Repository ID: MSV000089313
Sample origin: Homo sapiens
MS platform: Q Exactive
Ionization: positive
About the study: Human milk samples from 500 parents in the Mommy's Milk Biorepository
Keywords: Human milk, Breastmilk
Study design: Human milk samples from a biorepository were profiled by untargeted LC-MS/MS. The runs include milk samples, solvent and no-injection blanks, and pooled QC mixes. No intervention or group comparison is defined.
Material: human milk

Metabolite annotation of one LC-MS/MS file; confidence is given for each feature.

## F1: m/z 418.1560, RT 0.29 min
61.0289 25 = C2H5O2+
69.0339 3
73.0288 8 = C3H5O2+
76.0396 20
85.0286 100 = C4H5O2+
86.0320 4
91.0391 59 = C3H7O3+
97.0285 38 = C5H5O2+
99.0440 4
103.0392 5 = C4H7O3+
104.1071 4
109.0286 5 = C6H5O2+
127.0391 50 = C6H7O3+
128.0426 3
145.0497 78 = C6H9O4+
146.0528 5
163.0603 64 = C6H11O5+
164.0636 5
Interpretation: The ion is C14H28NO13+.

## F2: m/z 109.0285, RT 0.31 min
53.0392 36 = C4H5+ loss of C2O2
55.0184 11 = C3H3O+ loss of C3H2O
67.0421 3
67.0546 4
80.0497 25
81.0337 100 = C5H5O+ loss of CO
82.0371 7
82.0654 38
83.0494 3
83.0607 3
86.9928 5
87.0042 12
96.0445 4
100.0245 8
105.0034 9
109.0286 82 = C6H5O2+ (precursor)
Interpretation: The ion is C6H5O2+.

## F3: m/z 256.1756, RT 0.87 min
52.0031 5
57.0703 6 = C4H9+ loss of C6H17NO6
82.9594 6
86.0965 9
89.0598 100 = C4H9O2+ loss of C6H17NO4
93.0974 6
95.0857 10 = C7H11+ loss of C3H15NO6
103.0288 6
103.1095 7
104.1071 97
133.0861 68 = C6H13O3+ loss of C4H13NO3
134.0894 8
135.1167 10
140.0683 27
183.8020 7
195.1232 8 = C8H19O5+ loss of C2H7NO
221.1176 6
239.1492 82 = C10H23O6+ loss of NH3
240.1531 17
Interpretation: The ion is C10H26NO6+. Likely class: Organooxygen compounds.

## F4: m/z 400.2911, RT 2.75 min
52.0319 3
59.0496 7 = C3H7O+
60.0697 3
67.9169 4
73.9817 3
80.0547 4
89.0599 65 = C4H9O2+
103.0390 7 = C4H7O3+
108.9969 3
133.0861 100 = C6H13O3+
134.0894 7
191.1281 12 = C9H19O4+
230.9064 4
283.0938 5
337.3151 4
347.8390 4
394.3597 5
Interpretation: C18H42NO8+; most likely C18H38O8 as [M+NH4]+. No structure assigned. Likely class: Organooxygen compounds.
Possible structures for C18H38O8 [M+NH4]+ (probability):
- CC(O)COC(C)COC(C)COC(C)COCCOCCOCCO (in silico), p=0.07
- CC(CO)OCC(C)OCC(C)OCC(C)OCCOCCOCCO (in silico), p=0.06
- other, p=0.87

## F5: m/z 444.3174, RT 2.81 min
59.0497 4 = C3H7O+
64.9555 3
87.0442 8 = C4H7O2+
89.0598 100 = C4H9O2+
103.0392 4 = C4H7O3+
133.0860 25 = C6H13O3+
147.0654 4 = C6H11O4+
156.0353 3
177.1123 25 = C8H17O4+
235.1542 7 = C11H23O5+
241.7707 4
404.1345 4
Interpretation: C20H46NO9+; most likely C20H42O9 as [M+NH4]+. No structure assigned. Likely class: Organooxygen compounds.
Possible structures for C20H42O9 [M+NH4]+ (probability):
- CC(O)COC(C)COC(C)COC(C)COCCOCCOCCOCCO (in silico), p=0.12
- CC(CO)OCC(C)OCC(C)OCC(C)OCCOCCOCCOCCO (in silico), p=0.09
- other, p=0.79

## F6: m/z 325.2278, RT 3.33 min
61.0289 4
84.0810 12 = C5H10N+
85.0286 9
86.0966 100 = C5H12N+
87.0999 6
91.0543 68 = C7H7+ benzyl/tropylium
92.0576 6
92.9205 4
133.0611 5
215.0111 4
233.1650 31 = C14H21N2O+ loss of C7H8
253.0009 4
319.8319 5
325.2274 25 = C21H29N2O+ (precursor)
Interpretation: [M]+, C21H29N2O, CC[N+](CC)(CC(=O)Nc1c(C)cccc1C)Cc1ccccc1, Denatonium [level 2] Isomers are not excluded. Compound class: Organic acids and derivatives / Carboxylic acids and derivatives.

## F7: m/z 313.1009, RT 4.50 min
95.0854 3 = C7H11+
97.0649 3 = C6H9O+
99.0804 4 = C6H11O+
117.1128 3
124.0216 4 = C6H6NS+ loss of C11H11NO2
159.1167 3
182.0600 3 = C12H8NO+ loss of C5H9NOS
183.0682 5 = C12H9NO+•
196.8664 3
213.0244 26 = C12H7NOS+•
214.0324 11 = C12H8NOS+ loss of C5H9NO
215.0371 3
231.0351 9 = C12H9NO2S+•
235.0870 8 = C15H11N2O+ loss of C2H6OS
265.1342 8 = C17H17N2O+ loss of OS
268.2640 3
279.2320 3
297.2754 3
313.1010 100 = C17H17N2O2S+ (precursor)
Interpretation: Ion C17H17N2O2S+; neutral C17H16N2O2S, RDBE 11; structure open.

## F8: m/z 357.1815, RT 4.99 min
53.9042 4
77.1078 4
90.9768 42
98.1195 5
106.0652 31 = C7H8N+
132.0444 9 = C8H6NO+
150.0552 100 = C8H8NO2+
151.0587 9
164.0707 30 = C9H10NO2+ loss of C11H15NO2
165.0739 6
199.9369 7
220.9348 25
237.1121 8 = C13H17O4+ loss of C7H8N2
282.1660 6
296.2948 32
Interpretation: The ion is C20H25N2O4+. This ion alone may not settle the call.

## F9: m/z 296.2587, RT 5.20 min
57.0704 25 = C4H9+
67.0546 30 = C5H7+
69.0703 46 = C5H9+
73.0400 41
81.0701 97 = C6H9+
83.0859 39 = C6H11+
88.0217 27
90.9769 77
95.0856 79 = C7H11+
98.9840 27
109.1013 100 = C8H13+ loss of C10H21NO2
116.0528 48
121.1013 57 = C9H13+ loss of C9H21NO2
133.1016 28 = C10H13+ loss of C8H21NO2
158.1905 32 = C10H24N+ loss of C8H10O2
186.2213 28 = C12H28N+ loss of C6H6O2
261.2215 53 = C18H29O+ loss of H2O + NH3
279.2324 79 = C18H31O2+ loss of NH3
294.1725 31
Interpretation: The ion is C18H34NO2+. Likely class: Fatty Acyls.

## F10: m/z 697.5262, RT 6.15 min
53.9904 6
64.9405 5
81.8849 6
82.0028 5
83.0857 6 = C6H11+
86.0966 100 = C5H12N+
87.0998 5
96.9045 5
116.9579 6
122.0961 6 = C8H12N+
146.9818 79 = C2H5NaO4P+
164.9563 5 = CH3NaO6P+
258.8142 6
314.9876 7
320.7725 6
353.8472 6
370.0555 6
514.4606 33
Interpretation: [M+Na]+ of SM 32:1;O2, C37H75N2O6P.

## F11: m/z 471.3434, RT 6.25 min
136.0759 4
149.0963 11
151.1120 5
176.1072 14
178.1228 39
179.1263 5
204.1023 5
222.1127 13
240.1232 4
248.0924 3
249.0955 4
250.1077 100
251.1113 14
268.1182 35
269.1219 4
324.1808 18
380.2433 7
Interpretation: Unknown.

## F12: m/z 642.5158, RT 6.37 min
57.0704 79 = C4H9+
58.0738 3
59.0496 6 = C3H7O+
69.0702 7 = C5H9+
71.0859 71 = C5H11+
72.0891 4
73.0651 21 = C4H9O+
83.0857 6 = C6H11+
85.1013 47 = C6H13+
87.0442 12 = C4H7O2+
89.0598 100 = C4H9O2+
90.0632 5
97.1013 10 = C7H13+
99.1169 4 = C7H15+
111.1169 7 = C8H15+
113.1325 4 = C8H17+
117.0911 20 = C6H13O2+
131.1068 5 = C7H15O2+
133.0860 16 = C6H13O3+
169.1952 3
177.1123 10 = C8H17O4+
213.2211 3
257.2476 12 = C16H33O2+
301.2745 4 = C18H37O3+
Interpretation: C33H72NO10+; most likely C33H68O10 as [M+NH4]+. No structure assigned. Likely class: Organooxygen compounds.
Possible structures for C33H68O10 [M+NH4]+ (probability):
- CCCCCCCCCCCCCCCOCCOCCOCCOCCOCCOCCOCCOCCOCCO, p=0.30
- other, p=0.70

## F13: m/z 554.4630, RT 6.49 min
57.0704 56 = C4H9+
59.0496 6
69.0703 6 = C5H9+
71.0859 44 = C5H11+
73.0651 13 = C4H9O+
83.0857 4 = C6H11+
85.1013 31 = C6H13+
87.0441 6 = C4H7O2+
89.0598 100
90.0632 3
97.1012 7 = C7H13+
99.1169 4 = C7H15+
111.1169 4 = C8H15+
117.0909 5 = C6H13O2+
131.1068 13 = C7H15O2+
133.0860 6
177.1122 9
257.2476 19 = C16H33O2+
258.2513 3
Interpretation: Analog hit: Polidocanol | CCCCCCCCCCCCOCCOCCOCCOCCOCCOCCOCCOCCOCCO | [M+NH4]+ | delta -46.0055 | -CH2O2. 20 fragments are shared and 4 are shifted. Formula C29H60O8, [M+NH4]+. The scaffold is a hypothesis.

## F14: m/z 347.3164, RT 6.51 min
57.0704 100 = C4H9+
58.0657 41
59.0496 34 = C3H7O+
63.9072 5
69.0704 12 = C5H9+
71.0859 94 = C5H11+
72.0892 6
81.0702 9 = C6H9+
83.0856 14 = C6H11+
85.1014 49 = C6H13+
87.0806 19 = C5H11O+
89.0598 48
91.9594 5
95.0857 16 = C7H11+
97.0671 5
97.1013 9 = C7H13+
103.0753 14 = C5H11O2+
107.0705 6 = C4H11O3+
119.0854 6 = C9H11+
123.0807 6 = C8H11O+
133.0863 7
151.0964 25 = C6H15O4+ loss of C14H28
179.1432 12 = C12H19O+ loss of C8H24O3
205.0052 6
239.2377 7
293.2116 7
313.2738 22 = C19H37O3+ loss of CH6O
314.2777 7
Interpretation: C20H43O4+; most likely C20H42O4 as [M+H]+. No structure assigned. Likely class: Organooxygen compounds.

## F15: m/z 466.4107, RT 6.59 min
57.0704 43 = C4H9+
59.0497 15 = C3H7O+
71.0859 27 = C5H11+
73.0652 5 = C4H9O+
85.1014 22 = C6H13+
87.0442 8 = C4H7O2+
89.0599 100
90.0631 5
97.1014 5 = C7H13+
131.1069 23 = C7H15O2+
133.0858 5
147.1016 5 = C7H15O3+
257.2478 17
258.2513 3
283.1763 3
315.2894 12
Interpretation: C25H56NO6+; most likely C25H52O6 as [M+NH4]+. No structure assigned. Likely class: Organooxygen compounds.
Possible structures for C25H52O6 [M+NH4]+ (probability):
- CCCCCCCCCCCCOCCOCCOCC(C)OCC(C)OCC(C)O (in silico), p=0.11
- CCCCCCCCCCCCOCC(C)OCC(C)OCC(C)OCCOCCO, p=0.06
- other, p=0.83

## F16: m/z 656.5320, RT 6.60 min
57.0704 100 = C4H9+
58.0738 5
59.0497 16 = C3H7O+
69.0702 11 = C5H9+
71.0859 88 = C5H11+
73.0651 21 = C4H9O+
83.0857 10 = C6H11+
85.1014 66 = C6H13+
87.0442 11 = C4H7O2+
87.0806 8 = C5H11O+
89.0598 97
90.0630 5
97.1013 21 = C7H13+
99.1169 8 = C7H15+
109.1011 4 = C8H13+
111.1170 14 = C8H15+
113.1326 8 = C8H17+
117.0911 40 = C6H13O2+
131.1068 9 = C7H15O2+
133.0861 23
135.1015 4
169.1951 4
175.1329 8 = C9H19O3+
177.1124 7
213.2215 9 = C14H29O+
221.1394 4
257.2475 9 = C16H33O2+
301.2739 17 = C18H37O3+
Interpretation: C34H74NO10+; most likely C34H70O10 as [M+NH4]+. No structure assigned. Likely class: Organooxygen compounds.
Possible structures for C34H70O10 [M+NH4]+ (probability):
- CCCCCCCCCCCCOCC(C)OCC(C)OCC(C)OCC(C)OCCOCCOCCOCCOCCO, p=0.26
- CCCCCCCCCCCCCOCC(C)OCC(C)OCC(C)OCCOCCOCCOCCOCCOCCO, p=0.06
- other, p=0.68

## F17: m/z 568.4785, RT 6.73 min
57.0704 100 = C4H9+
59.0496 18 = C3H7O+
69.0702 11 = C5H9+
71.0859 96 = C5H11+
72.0892 5
73.0651 8 = C4H9O+
74.0967 8
83.0857 12 = C6H11+
85.1014 75 = C6H13+
87.0442 8 = C4H7O2+
87.0806 12 = C5H11O+
89.0598 56
97.1013 28 = C7H13+
99.1170 18 = C7H15+
111.1169 26 = C8H15+
113.1325 10 = C8H17+
117.0912 17 = C6H13O2+
125.1323 6 = C9H17+
133.0861 15
169.1952 5 = C12H25+
175.1329 16 = C9H19O3+
181.0493 5
213.2214 21 = C14H29O+
214.2250 4
257.2476 9 = C16H33O2+
301.2740 38 = C18H37O3+
302.2777 9
359.3160 5
Interpretation: C30H66NO8+; most likely C30H62O8 as [M+NH4]+. No structure assigned. Likely class: Organooxygen compounds.

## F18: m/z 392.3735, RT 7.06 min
57.0704 84 = C4H9+
59.0497 45 = C3H7O+
69.0703 16 = C5H9+
71.0859 100 = C5H11+
72.0892 7
81.0703 6 = C6H9+
83.0857 17 = C6H11+
85.1013 53 = C6H13+
87.0806 17 = C5H11O+
89.0599 90
97.1013 19 = C7H13+
99.1169 8 = C7H15+
103.0755 34 = C5H11O2+
107.0704 7 = C4H11O3+
108.8877 6
111.1170 7 = C8H15+
113.0597 6 = C6H9O2+
133.0860 46
149.0235 86
150.0267 27
151.0969 11 = C6H15O4+
193.8710 7
195.1229 64
299.2942 12 = C19H39O2+ loss of C3H11NO2
323.3067 6
338.7575 6
375.3465 7 = C22H47O4+ loss of NH3
377.8016 6
Interpretation: C22H50NO4+; most likely C22H46O4 as [M+NH4]+. No structure assigned.
Possible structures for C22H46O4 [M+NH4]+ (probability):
- 2-[2-(2-hexadecoxyethoxy)ethoxy]ethanol, CCCCCCCCCCCCCCCCOCCOCCOCCO, p=0.52
- 2-[2-[2-(2-hexyldecoxy)ethoxy]ethoxy]ethanol, CCCCCCCCC(CCCCCC)COCCOCCOCCO, p=0.04
- CC(C)CCCCCCCCCCCCCOCCOCCOCCO (in silico), p=0.03
- other, p=0.41

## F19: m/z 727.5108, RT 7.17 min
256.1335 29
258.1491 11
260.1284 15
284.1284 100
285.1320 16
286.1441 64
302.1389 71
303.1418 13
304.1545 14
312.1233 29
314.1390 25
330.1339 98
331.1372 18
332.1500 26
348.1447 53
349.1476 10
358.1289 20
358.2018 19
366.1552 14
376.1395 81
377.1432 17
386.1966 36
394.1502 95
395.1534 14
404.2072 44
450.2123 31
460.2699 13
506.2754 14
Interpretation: Unassigned.

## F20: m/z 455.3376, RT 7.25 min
57.0704 7 = C4H9+
71.0859 7 = C5H11+
81.0701 6 = C6H9+
91.8903 3
125.0599 10 = C7H9O2+
135.0444 4
153.0548 100 = C8H9O3+
154.0581 7
171.0654 45 = C8H11O4+
172.0687 4
Interpretation: The ion is C26H47O6+. This ion alone may not settle the call.

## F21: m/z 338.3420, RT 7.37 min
55.0548 16 = C4H7+
57.0704 25 = C4H9+
60.0449 12
67.0547 10 = C5H7+
69.0703 34 = C5H9+
71.0859 20 = C5H11+
74.0968 8
81.0702 26 = C6H9+
83.0857 44 = C6H11+
85.1013 15 = C6H13+
95.0858 30 = C7H11+
97.0648 13 = C6H9O+
97.1013 34 = C7H13+
100.0758 11 = C5H10NO+
107.0857 13 = C8H11+
109.1013 21 = C8H13+
111.0807 10 = C7H11O+
111.1171 10 = C8H15+
114.0914 14 = C6H12NO+
121.1013 16 = C9H13+
123.1169 9 = C9H15+
128.1071 8 = C7H14NO+
135.1169 15 = C10H15+
139.1119 8 = C9H15O+ loss of C13H29N
149.1326 13 = C11H17+ loss of C11H27NO
303.3048 24 = C22H39+ loss of H2O + NH3
321.3152 21 = C22H41O+ loss of NH3
338.3423 100 = C22H44NO+ (precursor)
Interpretation: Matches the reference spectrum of FA 22:1 amide: C22H43NO, ion [M+H]+. The chain is known only by its carbons and double bonds. Compound class: fatty acid amide.
